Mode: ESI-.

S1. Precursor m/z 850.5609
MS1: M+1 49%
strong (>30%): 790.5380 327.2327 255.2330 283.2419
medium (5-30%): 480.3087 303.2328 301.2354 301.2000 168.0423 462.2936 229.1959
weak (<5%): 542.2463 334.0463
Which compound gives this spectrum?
phosphatidylcholine; PC 16:0_22:6; C46H80NO8P; [M+HCOO]-. RT = 1031 s CE 25.
Annotated peaks: 168.0423 = C4H11NO4P- | 229.1959 = C17H25- | 255.2330 = C16H31O2- | 283.2419 = C21H31- | 303.2328 = C20H31O2- | 327.2327 = C22H31O2- | 480.3087 = C23H47NO7P- | 790.5380 = C45H77NO8P- loss of C2H4O2

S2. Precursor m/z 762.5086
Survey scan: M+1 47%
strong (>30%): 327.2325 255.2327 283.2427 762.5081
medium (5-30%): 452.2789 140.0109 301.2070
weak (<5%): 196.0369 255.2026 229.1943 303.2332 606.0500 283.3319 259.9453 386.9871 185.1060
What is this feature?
Fragments are those of a phosphatidylethanolamine. Mass fits PE 16:0_22:6, C43H74NO8P, as [M-H]-. RT = 1032 s CE 25.
Annotated peaks: 140.0109 = C2H7NO4P- | 196.0369 = C5H11NO5P- | 255.2327 = C16H31O2- | 283.2427 = C21H31- | 303.2332 = C20H31O2- | 327.2325 = C22H31O2- | 762.5081 = precursor

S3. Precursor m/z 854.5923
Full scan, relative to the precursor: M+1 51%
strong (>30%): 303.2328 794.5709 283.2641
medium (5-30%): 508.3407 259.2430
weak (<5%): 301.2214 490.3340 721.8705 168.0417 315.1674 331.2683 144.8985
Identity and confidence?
phosphatidylcholine; PC 18:0_20:4; C46H84NO8P; [M+HCOO]-. Double-bond positions are not determined. RT = 1032 s CE 25.
Annotated peaks: 259.2430 = C19H31- | 283.2641 = C18H35O2- | 303.2328 = C20H31O2- | 508.3407 = C25H51NO7P- | 794.5709 = C45H81NO8P- loss of C2H4O2

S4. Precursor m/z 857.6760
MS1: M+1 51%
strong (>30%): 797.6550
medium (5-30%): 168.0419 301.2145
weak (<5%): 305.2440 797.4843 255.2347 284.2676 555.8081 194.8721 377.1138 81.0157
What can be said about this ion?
Lipid: SM 42:2;O2 (C47H93N2O6P, [M+HCOO]-). Only the total of carbons and double bonds is known. RT = 1033 s CE 25.
Annotated peaks: 305.2440 = C15H33N2O4- | 797.6550 = C46H90N2O6P- loss of C2H4O2

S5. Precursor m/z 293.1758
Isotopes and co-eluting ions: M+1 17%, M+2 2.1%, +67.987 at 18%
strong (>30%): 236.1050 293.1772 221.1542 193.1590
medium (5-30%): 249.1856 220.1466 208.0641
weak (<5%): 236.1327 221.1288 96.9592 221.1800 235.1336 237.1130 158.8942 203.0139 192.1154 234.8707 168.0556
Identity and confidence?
The ion is best explained as C17H25O4-. RT = 1033 s CE 25.
Annotated peaks: 193.1590 = C13H21O- loss of C4H4O3 | 220.1466 = C14H20O2-• | 221.1542 = C14H21O2- loss of C3H4O2 | 236.1050 = C13H16O4-• | 249.1856 = C16H25O2- loss of CO2 | 293.1772 = precursor

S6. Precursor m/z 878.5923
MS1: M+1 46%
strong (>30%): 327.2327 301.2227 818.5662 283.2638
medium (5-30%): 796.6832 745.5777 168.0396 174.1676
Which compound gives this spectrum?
Fragments are those of a phosphatidylcholine. Mass fits PC 18:0_22:6, C48H84NO8P, as [M+HCOO]-. RT = 1034 s CE 25.
Annotated peaks: 283.2638 = C18H35O2- | 327.2327 = C22H31O2- | 745.5777 = C45H80NO5P-•

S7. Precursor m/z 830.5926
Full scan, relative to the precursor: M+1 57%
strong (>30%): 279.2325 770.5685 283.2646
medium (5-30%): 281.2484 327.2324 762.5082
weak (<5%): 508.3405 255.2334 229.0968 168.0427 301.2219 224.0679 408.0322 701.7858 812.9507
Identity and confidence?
Lipid: PC 36:2 (C44H84NO8P, [M+HCOO]-). Sum composition; the individual chains are not resolved. RT = 1035 s CE 25.
Annotated peaks: 255.2334 = C16H31O2- | 279.2325 = C18H31O2- | 281.2484 = C18H33O2- | 283.2646 = C18H35O2- | 327.2324 = C22H31O2- | 508.3405 = C25H51NO7P- | 770.5685 = C43H81NO8P- loss of C2H4O2

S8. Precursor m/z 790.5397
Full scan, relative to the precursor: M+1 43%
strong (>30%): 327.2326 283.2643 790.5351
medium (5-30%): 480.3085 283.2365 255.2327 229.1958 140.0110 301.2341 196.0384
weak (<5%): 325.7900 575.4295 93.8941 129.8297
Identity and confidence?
Fragments are those of a phosphatidylethanolamine. Mass fits PE 18:0_22:6, C45H78NO8P, as [M-H]-. RT = 1036 s CE 25.
Annotated peaks: 140.0110 = C2H7NO4P- | 196.0384 = C5H11NO5P- | 229.1958 = C17H25- | 255.2327 = C16H31O2- | 283.2643 = C18H35O2- | 327.2326 = C22H31O2- | 480.3085 = C23H47NO7P- | 790.5351 = precursor

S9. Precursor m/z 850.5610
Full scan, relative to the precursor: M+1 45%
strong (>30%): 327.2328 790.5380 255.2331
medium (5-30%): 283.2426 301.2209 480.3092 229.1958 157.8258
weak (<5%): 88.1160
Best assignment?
Level 3: PC 16:0_22:6 | C46H80NO8P | [M+HCOO]-. RT = 1038 s CE 25.
Annotated peaks: 229.1958 = C17H25- | 255.2331 = C16H31O2- | 283.2426 = C21H31- | 327.2328 = C22H31O2- | 480.3092 = C23H47NO7P- | 790.5380 = C45H77NO8P- loss of C2H4O2

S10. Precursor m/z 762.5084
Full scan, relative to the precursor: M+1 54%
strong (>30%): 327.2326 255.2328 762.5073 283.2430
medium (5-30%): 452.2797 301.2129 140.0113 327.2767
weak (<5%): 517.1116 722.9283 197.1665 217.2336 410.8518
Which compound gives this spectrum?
Fragments are those of a phosphatidylethanolamine. Mass fits PE 16:0_22:6, C43H74NO8P, as [M-H]-. RT = 1039 s CE 25.
Annotated peaks: 140.0113 = C2H7NO4P- | 255.2328 = C16H31O2- | 283.2430 = C21H31- | 327.2326 = C22H31O2- | 452.2797 = C28H38NO4- | 762.5073 = precursor

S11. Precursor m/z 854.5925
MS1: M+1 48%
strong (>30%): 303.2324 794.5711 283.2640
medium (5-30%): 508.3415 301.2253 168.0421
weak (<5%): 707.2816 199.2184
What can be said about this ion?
PC 18:0_20:4, C46H84NO8P, [M+HCOO]-; phosphatidylcholine by its class-specific fragments. Double-bond positions are not determined. RT = 1039 s CE 25.
Annotated peaks: 168.0421 = C4H11NO4P- | 283.2640 = C18H35O2- | 303.2324 = C20H31O2- | 508.3415 = C25H51NO7P- | 794.5711 = C45H81NO8P- loss of C2H4O2

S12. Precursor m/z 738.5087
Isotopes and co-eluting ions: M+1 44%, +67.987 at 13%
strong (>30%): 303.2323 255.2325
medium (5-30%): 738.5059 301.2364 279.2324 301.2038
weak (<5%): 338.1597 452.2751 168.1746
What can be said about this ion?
Ion C41H73NO8P-, likely [M-H]- of C41H74NO8P; structure open. Likely class: Glycerophospholipids. RT = 1041 s CE 25.
Annotated peaks: 255.2325 = C16H31O2- | 279.2324 = C18H31O2- | 303.2323 = C20H31O2- | 738.5059 = precursor

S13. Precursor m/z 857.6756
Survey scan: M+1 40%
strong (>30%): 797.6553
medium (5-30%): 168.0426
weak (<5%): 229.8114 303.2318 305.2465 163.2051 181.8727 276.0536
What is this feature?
SM 42:2;O2, C47H93N2O6P, [M+HCOO]-; sphingomyelin by its class-specific fragments. Sum composition; the individual chains are not resolved. RT = 1041 s CE 25.
Annotated peaks: 168.0426 = C4H11NO4P- | 303.2318 = C20H31O2- | 797.6553 = C46H90N2O6P- loss of C2H4O2

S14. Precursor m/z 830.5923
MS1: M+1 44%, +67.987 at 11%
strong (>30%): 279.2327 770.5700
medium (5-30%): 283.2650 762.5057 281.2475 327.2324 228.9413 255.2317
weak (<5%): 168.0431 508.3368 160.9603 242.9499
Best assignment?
PC 18:0_18:2, C44H84NO8P, [M+HCOO]-; phosphatidylcholine by its class-specific fragments. RT = 1042 s CE 25.
Annotated peaks: 168.0431 = C4H11NO4P- | 279.2327 = C18H31O2- | 281.2475 = C18H33O2- | 327.2324 = C22H31O2- | 770.5700 = C43H81NO8P- loss of C2H4O2

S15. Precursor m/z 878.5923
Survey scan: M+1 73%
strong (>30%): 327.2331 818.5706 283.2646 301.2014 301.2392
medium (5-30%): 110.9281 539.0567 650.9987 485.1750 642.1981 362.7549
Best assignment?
Level 3: PC 18:0_22:6 | C48H84NO8P | [M+HCOO]-. RT = 1043 s CE 25.
Annotated peaks: 283.2646 = C18H35O2- | 301.2014 = C16H29O5- | 327.2331 = C22H31O2- | 818.5706 = C47H81NO8P- loss of C2H4O2

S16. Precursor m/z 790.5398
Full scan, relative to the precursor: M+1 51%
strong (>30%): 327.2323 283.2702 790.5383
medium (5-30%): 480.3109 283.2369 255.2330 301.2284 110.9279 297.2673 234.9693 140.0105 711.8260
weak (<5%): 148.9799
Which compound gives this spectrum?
Ion C45H77NO8P-, likely [M-H]- of C45H78NO8P; structure open. Likely class: Glycerophospholipids. RT = 1044 s CE 25.
Annotated peaks: 255.2330 = C16H31O2- | 327.2323 = C22H31O2- | 480.3109 = C30H42NO4- | 790.5383 = precursor

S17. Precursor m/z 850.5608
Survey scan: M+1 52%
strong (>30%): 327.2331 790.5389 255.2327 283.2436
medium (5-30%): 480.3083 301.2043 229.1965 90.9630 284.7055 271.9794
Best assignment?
Head-group and chain ions give phosphatidylcholine: PC 16:0_22:6, C46H80NO8P, [M+HCOO]-. Chain lengths come from the fragments; sn-positions and double-bond positions are open. RT = 1045 s CE 25.
Annotated peaks: 229.1965 = C17H25- | 255.2327 = C16H31O2- | 283.2436 = C21H31- | 301.2043 = C19H27NO2-• | 327.2331 = C22H31O2- | 480.3083 = C23H47NO7P- | 790.5389 = C45H77NO8P- loss of C2H4O2

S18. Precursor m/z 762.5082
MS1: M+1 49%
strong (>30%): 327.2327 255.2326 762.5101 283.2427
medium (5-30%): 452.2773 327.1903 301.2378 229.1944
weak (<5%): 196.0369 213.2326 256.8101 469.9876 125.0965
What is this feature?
Lipid: PE 16:0_22:6 (C43H74NO8P, [M-H]-). RT = 1046 s CE 25.
Annotated peaks: 255.2326 = C16H31O2- | 283.2427 = C21H31- | 301.2378 = C17H33O4- | 327.2327 = C22H31O2- | 452.2773 = C21H43NO7P- | 762.5101 = precursor

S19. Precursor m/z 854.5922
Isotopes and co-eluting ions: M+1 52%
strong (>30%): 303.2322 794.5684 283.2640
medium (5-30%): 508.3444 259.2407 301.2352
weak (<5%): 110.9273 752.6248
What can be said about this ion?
Lipid: PC 18:0_20:4 (C46H84NO8P, [M+HCOO]-). RT = 1046 s CE 25.
Annotated peaks: 283.2640 = C18H35O2- | 303.2322 = C20H31O2- | 794.5684 = C45H81NO8P- loss of C2H4O2

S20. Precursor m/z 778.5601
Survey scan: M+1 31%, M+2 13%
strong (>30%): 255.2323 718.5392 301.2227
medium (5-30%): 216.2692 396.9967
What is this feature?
PC 16:0_16:0, C40H80NO8P, [M+HCOO]-; phosphatidylcholine by its class-specific fragments. RT = 1047 s CE 25.
Annotated peaks: 255.2323 = C16H31O2- | 718.5392 = C39H77NO8P- loss of C2H4O2

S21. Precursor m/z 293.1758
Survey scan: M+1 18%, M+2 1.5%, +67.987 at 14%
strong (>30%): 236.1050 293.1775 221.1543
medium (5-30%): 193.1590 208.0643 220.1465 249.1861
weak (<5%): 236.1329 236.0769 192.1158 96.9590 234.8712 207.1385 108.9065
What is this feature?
No confident match or formula. RT = 1048 s CE 25.

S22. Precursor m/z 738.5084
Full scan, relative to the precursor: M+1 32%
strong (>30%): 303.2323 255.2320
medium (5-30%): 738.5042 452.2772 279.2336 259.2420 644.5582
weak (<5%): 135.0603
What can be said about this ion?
Ion C41H73NO8P-, likely [M-H]- of C41H74NO8P; structure open. Likely class: Glycerophospholipids. RT = 1049 s CE 25.
Annotated peaks: 255.2320 = C16H31O2- | 259.2420 = C19H31- | 279.2336 = C18H31O2- | 303.2323 = C20H31O2- | 452.2772 = C21H43NO7P- | 738.5042 = precursor

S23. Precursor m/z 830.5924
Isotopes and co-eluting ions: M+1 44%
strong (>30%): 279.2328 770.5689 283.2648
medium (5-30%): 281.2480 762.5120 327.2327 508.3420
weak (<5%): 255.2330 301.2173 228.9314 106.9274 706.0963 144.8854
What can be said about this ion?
Head-group and chain ions give phosphatidylcholine: PC 18:0_18:2, C44H84NO8P, [M+HCOO]-. RT = 1049 s CE 25.
Annotated peaks: 255.2330 = C16H31O2- | 279.2328 = C18H31O2- | 281.2480 = C18H33O2- | 283.2648 = C18H35O2- | 327.2327 = C22H31O2- | 770.5689 = C43H81NO8P- loss of C2H4O2

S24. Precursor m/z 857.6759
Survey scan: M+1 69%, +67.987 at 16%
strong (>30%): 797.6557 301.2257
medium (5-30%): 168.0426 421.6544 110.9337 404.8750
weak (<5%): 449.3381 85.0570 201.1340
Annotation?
SM 42:2;O2, C47H93N2O6P, [M+HCOO]-; sphingomyelin by its class-specific fragments. Sum composition; the individual chains are not resolved. RT = 1050 s CE 25.
Annotated peaks: 168.0426 = C4H11NO4P- | 449.3381 = C26H45N2O4- | 797.6557 = C46H90N2O6P- loss of C2H4O2

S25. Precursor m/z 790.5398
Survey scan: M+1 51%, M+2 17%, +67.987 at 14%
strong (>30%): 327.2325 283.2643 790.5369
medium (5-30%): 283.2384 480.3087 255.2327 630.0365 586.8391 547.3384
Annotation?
Ion C45H77NO8P-, likely [M-H]- of C45H78NO8P; structure open. Likely class: Glycerophospholipids. RT = 1051 s CE 25.
Annotated peaks: 255.2327 = C16H31O2- | 283.2643 = C18H35O2- | 327.2325 = C22H31O2- | 480.3087 = C23H47NO7P- | 790.5369 = precursor

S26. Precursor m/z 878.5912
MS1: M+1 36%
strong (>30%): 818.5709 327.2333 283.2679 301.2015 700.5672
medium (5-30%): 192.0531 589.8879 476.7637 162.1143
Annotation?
Lipid PC 40:6 (C48H84NO8P, [M+HCOO]-); chains and positions are not fixed. RT = 1051 s CE 25.
Annotated peaks: 162.1143 = C7H16NO3- | 301.2015 = C16H29O5- | 327.2333 = C22H31O2- | 700.5672 = C47H74NO3- loss of C2H11O7P | 818.5709 = C47H81NO8P- loss of C2H4O2

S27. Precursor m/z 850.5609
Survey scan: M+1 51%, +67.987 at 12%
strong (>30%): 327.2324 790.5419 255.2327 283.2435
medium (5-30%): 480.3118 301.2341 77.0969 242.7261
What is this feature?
Fragments are those of a phosphatidylcholine. Mass fits PC 16:0_22:6, C46H80NO8P, as [M+HCOO]-. RT = 1052 s CE 25.
Annotated peaks: 255.2327 = C16H31O2- | 283.2435 = C21H31- | 327.2324 = C22H31O2- | 480.3118 = C30H42NO4-

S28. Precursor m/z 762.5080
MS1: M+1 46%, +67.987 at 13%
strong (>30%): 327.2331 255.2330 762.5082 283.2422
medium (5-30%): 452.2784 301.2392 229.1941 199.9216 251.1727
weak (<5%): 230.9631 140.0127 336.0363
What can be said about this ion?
Fragments are those of a phosphatidylethanolamine. Mass fits PE 16:0_22:6, C43H74NO8P, as [M-H]-. RT = 1053 s CE 25.
Annotated peaks: 255.2330 = C16H31O2- | 283.2422 = C21H31- | 327.2331 = C22H31O2- | 452.2784 = C21H43NO7P- | 762.5082 = precursor

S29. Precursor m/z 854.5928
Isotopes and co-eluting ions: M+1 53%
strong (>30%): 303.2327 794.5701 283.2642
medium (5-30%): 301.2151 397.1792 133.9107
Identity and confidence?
phosphatidylcholine; PC 18:0_20:4; C46H84NO8P; [M+HCOO]-. RT = 1053 s CE 25.
Annotated peaks: 283.2642 = C18H35O2- | 303.2327 = C20H31O2- | 397.1792 = C20H30O6P- | 794.5701 = C45H81NO8P- loss of C2H4O2

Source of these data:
Acquired on: Thermo Q Exactive Plus Orbitrap
Preparation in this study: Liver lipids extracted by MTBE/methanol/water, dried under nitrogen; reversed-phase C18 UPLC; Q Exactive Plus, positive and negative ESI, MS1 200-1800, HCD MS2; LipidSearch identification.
Run details: method: negative mode, reversed phase C18; run type: pooled QC; material: Liver; chromatography: Reversed phase; ACQUITY UPLC CSH C18 (100 x 2.1mm,1.7um)
Dataset: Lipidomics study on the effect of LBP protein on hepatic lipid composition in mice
